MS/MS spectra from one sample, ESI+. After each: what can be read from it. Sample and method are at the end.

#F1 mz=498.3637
Dominant (> 50 %): 115.0755 [C6H11O2+] | Major (20–50 %): 97.0649 [C6H9O+],117.0911 [C6H13O2+] | Minor (5–20 %): 175.1331 [C9H19O3+] | Trace (≤ 5 %): 81.0701,93.0700 [C7H9+],95.0493,95.0855,99.0441,99.0803,107.0856 [C8H11+],109.0649,109.1014,119.0854,121.1014,133.1012 [C10H13+],135.0807,145.1008 [C11H13+],149.0962,158.1542,173.1176,233.1749
Result: Ion C24H52NO9+, likely [M+NH4]+ of C24H48O9; structure open. Retention 494 s.

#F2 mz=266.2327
Dominant (> 50 %): 115.1118 [C7H15O+],173.1538 [C10H21O2+],249.2063 [C13H29O4+] | Major (20–50 %): 111.0442,117.0911 [C6H13O2+],217.1068 | Minor (5–20 %): 97.1013 [C7H13+],101.0961 [C6H13O+],115.0754 [C6H11O2+],129.0544,143.0704,155.0704,161.0810,171.0803,173.0809,187.0966,206.1536,231.1387,234.1484,238.1237,248.1684,249.1521
Result: Ion C13H32NO4+, likely [M+NH4]+ of C13H28O4; structure open. Retention 497 s.

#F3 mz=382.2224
Dominant (> 50 %): 347.1860 [C20H27O5+],365.1966 [C20H29O6+] | Major (20–50 %): 269.1537 [C18H21O2+],273.1852 [C18H25O2+],283.1694 [C19H23O2+],287.1645 [C18H23O3+],301.1801 [C19H25O3+],305.1750 [C18H25O4+],315.1597 [C19H23O4+],319.1542 [C18H23O5+],319.1911 [C19H27O4+],329.1750 [C20H25O4+],333.1703 [C19H25O5+],347.1483,365.1589 | Minor (5–20 %): 107.0856 [C8H11+],133.1014 [C10H13+],157.1014 [C12H13+],159.1169 [C12H15+],259.1693 [C17H23O2+],287.1286 [C17H19O4+],305.1386 [C17H21O5+]
Result: Ion C20H32NO6+, likely [M+NH4]+ of C20H28O6; structure open. Retention 487 s.

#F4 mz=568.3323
Dominant (> 50 %): 99.0441 [C5H7O2+] | Major (20–50 %): 89.0598 [C4H9O2+],133.0860 [C6H13O3+] | Minor (5–20 %): 81.0701 [C6H9+],99.0804 [C6H11O+],303.1805 [C15H27O6+],401.2175 | Trace (≤ 5 %): 87.0442 [C4H7O2+],143.0703 [C7H11O3+],231.1228,231.1587
Result: Ion C26H50NO12+, likely [M+NH4]+ of C26H46O12; structure open. Class: Carboxylic acids and derivatives. Retention 502 s.

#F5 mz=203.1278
Dominant (> 50 %): 83.0857 [C6H11+],111.0805 [C7H11O+],189.1122 [C9H17O4+] | Major (20–50 %): 139.0754 [C8H11O2+],157.0861 [C8H13O3+] | Minor (5–20 %): 93.0699 [C7H9+],121.0648 [C8H9O+],125.0961 [C8H13O+],129.0910 [C7H13O2+],143.1068 [C8H15O2+],171.1017 [C9H15O3+] | Trace (≤ 5 %): 79.0545,95.0855 [C7H11+],97.0649,111.0442 [C6H7O2+],115.0754,133.0496,143.0704,143.0856,157.0502,161.0810,161.0962
Result: Ion C10H19O4+, likely [M+H]+ of C10H18O4; structure open. Class: Fatty Acyls. Retention 502 s.
Possible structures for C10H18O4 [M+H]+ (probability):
18% 8-ethoxy-8-oxooctanoic acid, CCOC(=O)CCCCCCC(=O)O
13% Dimethyl suberate, COC(=O)CCCCCCC(=O)OC
9% Sebacic acid, O=C(O)CCCCCCCCC(=O)O
8% COC(=O)CCCCCCCC(=O)O
52% other

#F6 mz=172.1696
Dominant (> 50 %): 172.1696 [precursor] | Minor (5–20 %): 116.1070 [C6H14NO+],130.1591 [C8H20N+] | Trace (≤ 5 %): 109.1012 [C8H13+],130.9662,148.9771
Result: Ion C10H22NO+, likely [M+H]+ of C10H21NO; structure open. Class: Carboxylic acids and derivatives. Retention 510 s.
Possible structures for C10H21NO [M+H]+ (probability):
17% N,N-Dibutylacetamide, CCCCN(CCCC)C(C)=O
83% other

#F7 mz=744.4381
Dominant (> 50 %): 99.0441 [C5H7O2+] | Major (20–50 %): 89.0598 [C4H9O2+],133.0860 [C6H13O3+] | Trace (≤ 5 %): 81.0701,87.0442 [C4H7O2+],99.0805 [C6H11O+],143.0703 [C7H11O3+],177.1122,231.1229,391.2330,489.2698
Result: Ion C34H66NO16+, likely [M+NH4]+ of C34H62O16; structure open. Retention 509 s.

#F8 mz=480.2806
Dominant (> 50 %): 99.0441 [C5H7O2+] | Minor (5–20 %): 89.0598 [C4H9O2+],133.0861 [C6H13O3+],303.1809 [C15H27O6+],313.1651 | Trace (≤ 5 %): 81.0701 [C6H9+],87.0443,93.0702,95.0857,99.0805,105.0699,107.0856,109.0650,119.0856,121.1012,123.0804,133.1009,143.0705,145.1011,185.1327,427.2060,445.2224
Result: Ion C22H42NO10+, likely [M+NH4]+ of C22H38O10; structure open. Retention 504 s.

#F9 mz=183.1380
Dominant (> 50 %): 93.0700 [C7H9+],125.0962 [C8H13O+],133.1013 [C10H13+] | Major (20–50 %): 151.1119 [C10H15O+] | Minor (5–20 %): 81.0701 [C6H9+],91.0543 [C7H7+],105.0700 [C8H9+],107.0856 [C8H11+],123.1169 [C9H15+] | Trace (≤ 5 %): 95.0493,95.0856 [C7H11+],109.1013 [C8H13+],113.9637,123.0806,165.1275,183.1381 [precursor]
Result: Ion formula C11H19O2+; adduct and structure open. Retention 498 s.

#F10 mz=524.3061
Dominant (> 50 %): 99.0441 [C5H7O2+] | Major (20–50 %): 89.0598 [C4H9O2+],133.0860 [C6H13O3+] | Minor (5–20 %): 81.0701 [C6H9+],99.0805 [C6H11O+],303.1810 [C15H27O6+],357.1911 | Trace (≤ 5 %): 87.0442 [C4H7O2+],107.0857,113.0598,143.0707,177.1125,231.1583,313.1654
Result: Ion C24H46NO11+, likely [M+NH4]+ of C24H42O11; structure open. Class: Organooxygen compounds. Retention 505 s.

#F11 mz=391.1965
Dominant (> 50 %): 83.0493 [C5H7O+],101.0598 [C5H9O2+],149.0235 [C8H5O3+] | Major (20–50 %): 87.0442 [C4H7O2+],119.0704 [C5H11O3+] | Minor (5–20 %): 115.0755 [C6H11O2+],155.0705 [C8H11O3+],169.0863 [C9H13O3+],173.0809 [C8H13O4+],187.0966 [C9H15O4+],205.1070 [C9H17O5+],373.2009,374.1925 | Trace (≤ 5 %): 81.0701,93.0699,105.0698,107.0855 [C8H11+],109.0648,119.0844,157.1013,167.0338 [C8H7O4+],355.1902
Result: Ion C18H31O9+, likely [M+H]+ of C18H30O9; structure open. Class: Carboxylic acids and derivatives. Retention 503 s.

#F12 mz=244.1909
Dominant (> 50 %): 212.1645 [C12H22NO2+] | Major (20–50 %): 149.1325 [C11H17+],166.1591 [C11H20N+] | Minor (5–20 %): 81.0700 [C6H9+],83.0856 [C6H11+],93.0699 [C7H9+],107.0855 [C8H11+],121.1012 [C9H13+],159.1169 [C12H15+],167.1431 [C11H19O+],194.1539 [C12H20NO+] | Trace (≤ 5 %): 95.0855 [C7H11+],97.0648 [C6H9O+],97.1012,109.1012,111.0804,135.1167 [C10H15+],177.1274 [C12H17O+],184.1696 [C11H22NO+],191.1795,244.1902 [precursor]
Result: Ion C13H26NO3+, likely [M+H]+ of C13H25NO3; structure open. Class: Fatty Acyls. Retention 502 s.

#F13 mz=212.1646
Dominant (> 50 %): 149.1326 [C11H17+],166.1591 [C11H20N+],212.1643 [precursor] | Major (20–50 %): 81.0701 [C6H9+],83.0857 [C6H11+],93.0699 [C7H9+],107.0856 [C8H11+],167.1432 [C11H19O+] | Minor (5–20 %): 79.0545 [C6H7+],95.0856 [C7H11+],96.0807 [C6H10N+],97.0650 [C6H9O+],97.1012 [C7H13+],100.0758 [C5H10NO+],109.1012 [C8H13+],111.0804 [C7H11O+],114.0914 [C6H12NO+],121.1012 [C9H13+],135.1168 [C10H15+],159.1172 [C12H15+],184.1698 [C11H22NO+],194.1532 [C12H20NO+]
Result: Ion formula C12H22NO2+; adduct and structure open. Retention 503 s.

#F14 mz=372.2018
Dominant (> 50 %): 155.0704 [C8H11O3+],217.1067 [C10H17O5+] | Major (20–50 %): 85.0649 [C5H9O+],111.0441 [C6H7O2+],121.0648 [C8H9O+],173.0813 [C8H13O4+],203.1069 [C13H15O2+] | Minor (5–20 %): 83.0492 [C5H7O+],93.0699 [C7H9+],107.0856 [C8H11+],121.1014 [C9H13+],125.0597 [C7H9O2+],133.1012 [C10H13+],231.1019,245.1171 [C15H17O3+],249.1115,273.1850,277.1440 [C16H21O4+],291.1953,323.1489 [C17H23O6+],337.1646 [C18H25O6+],337.2014
Result: Ion C18H30NO7+, likely [M+NH4]+ of C18H26O7; structure open. Retention 495 s.

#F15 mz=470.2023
Dominant (> 50 %): 155.0703 [C8H11O3+],453.1757 [C22H29O10+] | Major (20–50 %): 111.0441 [C6H7O2+],173.0809 [C8H13O4+],217.1071 [C10H17O5+],261.1334 [C12H21O6+] | Minor (5–20 %): 83.0493 [C5H7O+],89.0598 [C4H9O2+],129.0546 [C6H9O3+],149.0235 [C8H5O3+],193.0496 [C10H9O4+] | Trace (≤ 5 %): 83.0857,85.0649,101.0598 [C5H9O2+],127.0754 [C7H11O2+],137.0598,199.0963,305.1600 [C14H25O7+]
Result: Ion C22H32NO10+, likely [M+NH4]+ of C22H28O10; structure open. Retention 496 s.
Possible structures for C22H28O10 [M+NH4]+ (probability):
43% O=C1CCCCC(=O)OCCOCCOC(=O)c2ccccc2C(=O)OCCOCCO1
5% O=C1CCCCC(=O)OCCOCCOC(=O)c2cccc(c2)C(=O)OCCOCCO1
4% O=C1CCCCC(=O)OCCOC(=O)c2ccccc2C(=O)OCCOCCOCCO1 (in silico)
48% other

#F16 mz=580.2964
Dominant (> 50 %): 155.0704 [C8H11O3+] | Major (20–50 %): 87.0442 [C4H7O2+],173.0814 [C8H13O4+],259.1174 [C12H19O6+],345.1546 [C16H25O8+] | Minor (5–20 %): 81.0702 [C6H9+],89.0598 [C4H9O2+],93.0700 [C7H9+],95.0494 [C6H7O+],99.0442 [C5H7O2+],105.0546 [C4H9O3+],107.0857 [C8H11+],121.1009 [C9H13+],133.0858 [C6H13O3+],191.0916 [C8H15O5+],241.1067 [C12H17O5+],277.1280 [C12H21O7+],363.1657 [C16H27O9+],431.1892,449.2014 [C20H33O11+],580.2911 [precursor] | Trace (≤ 5 %): 133.1013 [C10H13+]
Result: Ion C26H46NO13+, likely [M+NH4]+ of C26H42O13; structure open. Class: Carboxylic acids and derivatives. Retention 493 s.
Possible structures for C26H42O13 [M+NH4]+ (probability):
13% CCOC(=O)CC(C)OC(=O)CC(C)OC(=O)CC(C)OC(=O)CC(C)OC(=O)CC(C)OC(=O)CC(C)O (in silico)
87% other

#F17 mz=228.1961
Dominant (> 50 %): 95.0856 [C7H11+],109.1013 [C8H13+],175.1483 [C13H19+] | Major (20–50 %): 81.0701 [C6H9+],83.0857 [C6H11+],97.1013 [C7H13+],133.1013 [C10H13+],193.1588 [C13H21O+] | Minor (5–20 %): 93.0700 [C7H9+],97.0649 [C6H9O+],105.0700 [C8H9+],107.0856 [C8H11+],111.0805 [C7H11O+],119.0856 [C9H11+],123.1168 [C9H15+],135.1169 [C10H15+],137.0961,147.1169 [C11H15+],149.1327 [C11H17+],151.1482 [C11H19+],211.1696 [C13H23O2+],228.1964 [precursor]
Result: Ion formula C13H26NO2+; adduct and structure open. Class: Fatty Acyls. Retention 499 s.

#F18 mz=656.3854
Dominant (> 50 %): 99.0441 [C5H7O2+] | Major (20–50 %): 89.0598 [C4H9O2+] | Minor (5–20 %): 99.0805 [C6H11O+],133.0860 [C6H13O3+] | Trace (≤ 5 %): 81.0701 [C6H9+],87.0442 [C4H7O2+],143.0703,177.1122 [C8H17O4+],303.1808,347.2064,445.2433
Result: Ion C30H58NO14+, likely [M+NH4]+ of C30H54O14; structure open. Class: Carboxylic acids and derivatives. Retention 505 s.

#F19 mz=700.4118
Dominant (> 50 %): 99.0441 [C5H7O2+] | Major (20–50 %): 89.0598 [C4H9O2+] | Minor (5–20 %): 99.0805 [C6H11O+],133.0860 [C6H13O3+],177.1122 [C8H17O4+] | Trace (≤ 5 %): 81.0701 [C6H9+],87.0442 [C4H7O2+],143.0703 [C7H11O3+],231.1225,347.2066 [C17H31O7+],489.2702
Result: Ion C32H62NO15+, likely [M+NH4]+ of C32H58O15; structure open. Class: Carboxylic acids and derivatives. Retention 506 s.

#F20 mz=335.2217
Dominant (> 50 %): 317.2114 [C20H29O3+],335.2219 [precursor] | Major (20–50 %): 81.0701 [C6H9+],95.0856 [C7H11+],109.1012 [C8H13+],119.0856 [C9H11+],121.1012 [C9H13+],133.1012 [C10H13+],135.0804 [C9H11O+],149.0962 [C10H13O+],157.1013 [C12H13+],159.1170 [C12H15+],171.1170 [C13H15+],173.1326 [C13H17+],199.1483 [C15H19+],205.1224 [C13H17O2+],217.1227 [C14H17O2+],219.1379 [C14H19O2+],243.1380,277.0085,299.2009 [C20H27O2+],305.2113 [C19H29O3+]
Result: Ion formula C20H31O4+; adduct and structure open. Retention 493 s.

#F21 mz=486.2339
Dominant (> 50 %): 193.0497 [C10H9O4+],451.1957 [C23H31O9+] | Major (20–50 %): 149.0234 [C8H5O3+],255.0862 [C12H15O6+],279.1228 [C15H19O5+],323.1491 [C17H23O6+] | Minor (5–20 %): 83.0493 [C5H7O+],93.0700 [C7H9+],99.0440 [C5H7O2+],107.0856 [C8H11+],109.0650 [C7H9O+],111.0442 [C6H7O2+],129.0546 [C6H9O3+],133.1014 [C10H13+],135.0805 [C9H11O+],155.0704 [C8H11O3+],173.0810 [C8H13O4+],215.1279 [C11H19O4+],217.0865 [C13H13O3+],235.0965 [C13H15O4+],237.0757 [C12H13O5+],261.1123 [C15H17O4+]
Result: Ion C23H36NO10+, likely [M+NH4]+ of C23H32O10; structure open. Retention 504 s.

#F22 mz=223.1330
Dominant (> 50 %): 107.0856 [C8H11+],125.0962 [C8H13O+] | Major (20–50 %): 83.0857 [C6H11+],97.0285 [C5H5O2+],121.1012 [C9H13+],163.1119 [C11H15O+],181.1223 [C11H17O2+],205.1224 [C13H17O2+],223.1324 [precursor] | Minor (5–20 %): 81.0701 [C6H9+],93.0699 [C7H9+],95.0856 [C7H11+],109.1012 [C8H13+],119.0856 [C9H11+],123.0804 [C8H11O+],135.1168 [C10H15+],137.0962 [C9H13O+],145.1013 [C11H13+],147.0805 [C10H11O+],159.1170 [C12H15+],165.0910 [C10H13O2+],177.1274 [C12H17O+]
Result: Ion formula C13H19O3+; adduct and structure open. Retention 507 s.

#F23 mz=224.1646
Dominant (> 50 %): 206.1541 [C13H20NO+],224.1647 [precursor] | Major (20–50 %): 164.1071 [C10H14NO+] | Trace (≤ 5 %): 136.0757,150.0914 [C9H12NO+],152.1072 [C9H14NO+],163.0994,178.1226 [C11H16NO+],180.1384
Result: Ion formula C13H22NO2+; adduct and structure open. Retention 489 s.

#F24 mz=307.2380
Dominant (> 50 %): 275.2119 [C17H27N2O+],307.2380 [precursor] | Minor (5–20 %): 247.2169 [C16H27N2+]
Result: Formula only (level 4): ion C18H31N2O2+; adduct uncertain. Retention 488 s.

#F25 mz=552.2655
Dominant (> 50 %): 155.0704 [C8H11O3+] | Major (20–50 %): 87.0442 [C4H7O2+],89.0599 [C4H9O2+],99.0441 [C5H7O2+],173.0814 [C8H13O4+],259.1172 [C12H19O6+] | Minor (5–20 %): 81.0702 [C6H9+],83.0493 [C5H7O+],93.0701 [C7H9+],95.0493 [C6H7O+],95.0854 [C7H11+],99.0803 [C6H11O+],100.1121,107.0856 [C8H11+],109.0650 [C7H9O+],119.0856 [C9H11+],133.0859 [C6H13O3+],133.1014 [C10H13+],135.0802 [C9H11O+],191.0920 [C8H15O5+],241.1057,345.1544 [C16H25O8+]
Result: Ion formula C24H42NO13+; adduct and structure open. Class: Carboxylic acids and derivatives. Retention 498 s.

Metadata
Source given for the study: environmental samples
Instrument: Q Exactive
Study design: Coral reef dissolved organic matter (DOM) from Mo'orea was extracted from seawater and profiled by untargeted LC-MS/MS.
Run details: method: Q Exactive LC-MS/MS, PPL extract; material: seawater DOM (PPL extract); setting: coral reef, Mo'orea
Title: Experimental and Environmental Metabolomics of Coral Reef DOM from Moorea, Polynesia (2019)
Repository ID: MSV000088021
